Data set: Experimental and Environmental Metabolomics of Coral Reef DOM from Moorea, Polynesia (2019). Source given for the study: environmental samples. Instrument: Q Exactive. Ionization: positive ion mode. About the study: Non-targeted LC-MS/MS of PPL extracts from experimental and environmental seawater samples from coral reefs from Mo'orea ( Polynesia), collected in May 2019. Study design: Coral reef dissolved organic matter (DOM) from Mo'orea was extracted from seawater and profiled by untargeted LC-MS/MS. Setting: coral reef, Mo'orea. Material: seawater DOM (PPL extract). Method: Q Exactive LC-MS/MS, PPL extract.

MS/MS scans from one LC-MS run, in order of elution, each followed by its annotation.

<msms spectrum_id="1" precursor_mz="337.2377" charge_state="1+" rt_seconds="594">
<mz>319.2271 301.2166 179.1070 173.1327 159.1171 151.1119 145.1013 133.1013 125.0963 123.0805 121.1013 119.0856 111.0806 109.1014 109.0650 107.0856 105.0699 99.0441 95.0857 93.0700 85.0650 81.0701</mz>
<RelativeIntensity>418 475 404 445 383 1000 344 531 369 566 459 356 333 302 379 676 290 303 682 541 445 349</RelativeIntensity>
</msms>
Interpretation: Level 3: related to the [M+H]+ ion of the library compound, CC1=C(CCC(C)CC(=O)O)C2(C)CCCC(C)(C)C2C(=O)C1, with +O (+15.9949 Da). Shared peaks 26, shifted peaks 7. Formula C20H32O4, [M+H]+. The formula is firmer than the structure.

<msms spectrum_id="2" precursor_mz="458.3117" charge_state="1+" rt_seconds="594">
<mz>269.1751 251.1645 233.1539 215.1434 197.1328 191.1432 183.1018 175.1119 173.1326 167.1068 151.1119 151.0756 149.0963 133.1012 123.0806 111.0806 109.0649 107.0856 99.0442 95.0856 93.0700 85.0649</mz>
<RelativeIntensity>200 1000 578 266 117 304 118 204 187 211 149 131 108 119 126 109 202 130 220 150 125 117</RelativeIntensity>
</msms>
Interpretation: Likely formula C24H40O7 ([M+NH4]+, ion C24H44NO7+). Likely class: Prenol lipids. Confidence 0.98.

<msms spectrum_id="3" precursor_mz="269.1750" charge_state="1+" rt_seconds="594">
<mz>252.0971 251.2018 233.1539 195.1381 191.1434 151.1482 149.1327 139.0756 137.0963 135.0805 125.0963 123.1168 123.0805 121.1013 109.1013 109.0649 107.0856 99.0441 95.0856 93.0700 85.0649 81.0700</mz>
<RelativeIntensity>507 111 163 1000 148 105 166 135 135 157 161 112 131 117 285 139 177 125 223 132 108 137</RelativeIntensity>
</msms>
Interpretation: Main product ions: 195.1381 C12H19O2+, 109.1013 C8H13+, 95.0856 C7H11+. The ion is C15H25O4+. Confidence 0.99. Possibly an in-source product of 2.

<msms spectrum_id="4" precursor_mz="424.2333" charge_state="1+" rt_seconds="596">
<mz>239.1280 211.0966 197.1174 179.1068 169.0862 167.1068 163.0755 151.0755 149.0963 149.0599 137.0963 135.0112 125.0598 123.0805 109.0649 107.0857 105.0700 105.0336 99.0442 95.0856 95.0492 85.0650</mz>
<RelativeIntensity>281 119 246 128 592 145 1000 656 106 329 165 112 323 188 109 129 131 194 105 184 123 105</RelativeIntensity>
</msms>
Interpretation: Main product ions: 239.1280 C13H19O4+, 197.1174 C11H17O3+, 169.0862 C9H13O3+, 163.0755 C10H11O2+, 151.0755 C9H11O2+, 149.0599 C9H9O2+. Likely formula C22H30O7 ([M+NH4]+, ion C22H34NO7+). Confidence 0.97.

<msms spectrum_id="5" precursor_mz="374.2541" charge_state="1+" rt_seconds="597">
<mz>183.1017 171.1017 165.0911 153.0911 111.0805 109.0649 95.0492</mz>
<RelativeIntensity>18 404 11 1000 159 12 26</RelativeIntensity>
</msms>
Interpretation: The ion is C19H36NO6+. Confidence 0.98.

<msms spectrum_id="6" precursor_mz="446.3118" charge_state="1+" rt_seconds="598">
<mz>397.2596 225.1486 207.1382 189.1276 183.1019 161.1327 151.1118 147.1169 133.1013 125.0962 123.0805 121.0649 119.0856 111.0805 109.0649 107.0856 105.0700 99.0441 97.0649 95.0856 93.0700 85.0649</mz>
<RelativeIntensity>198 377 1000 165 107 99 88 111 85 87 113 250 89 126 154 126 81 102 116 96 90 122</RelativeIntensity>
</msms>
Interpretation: Peaks explained: 397.2596 C22H37O6+, 225.1486 C13H21O3+, 207.1382 C13H19O2+, 189.1276 C13H17O+, 121.0649 C8H9O+, 109.0649 C7H9O+. Likely formula C23H40O7 ([M+NH4]+, ion C23H44NO7+). Confidence 0.97.

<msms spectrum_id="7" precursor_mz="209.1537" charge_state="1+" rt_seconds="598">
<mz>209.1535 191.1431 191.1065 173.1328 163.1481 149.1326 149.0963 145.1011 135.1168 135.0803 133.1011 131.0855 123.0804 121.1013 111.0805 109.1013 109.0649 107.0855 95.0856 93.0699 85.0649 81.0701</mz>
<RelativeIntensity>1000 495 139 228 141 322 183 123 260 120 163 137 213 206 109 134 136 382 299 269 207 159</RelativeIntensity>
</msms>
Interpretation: The ion is C13H21O2+. Confidence 1.00.

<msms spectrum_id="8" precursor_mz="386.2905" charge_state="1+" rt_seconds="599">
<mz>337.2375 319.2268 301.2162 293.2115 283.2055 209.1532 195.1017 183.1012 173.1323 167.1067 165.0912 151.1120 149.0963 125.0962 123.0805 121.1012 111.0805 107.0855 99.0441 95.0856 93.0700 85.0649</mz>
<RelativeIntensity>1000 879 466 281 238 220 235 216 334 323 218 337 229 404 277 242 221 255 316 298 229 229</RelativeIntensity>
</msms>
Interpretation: Fragments: 337.2375 C20H33O4+, 319.2268 C20H31O3+, 301.2162 C20H29O2+. The ion is C21H40NO5+. Confidence 0.99.
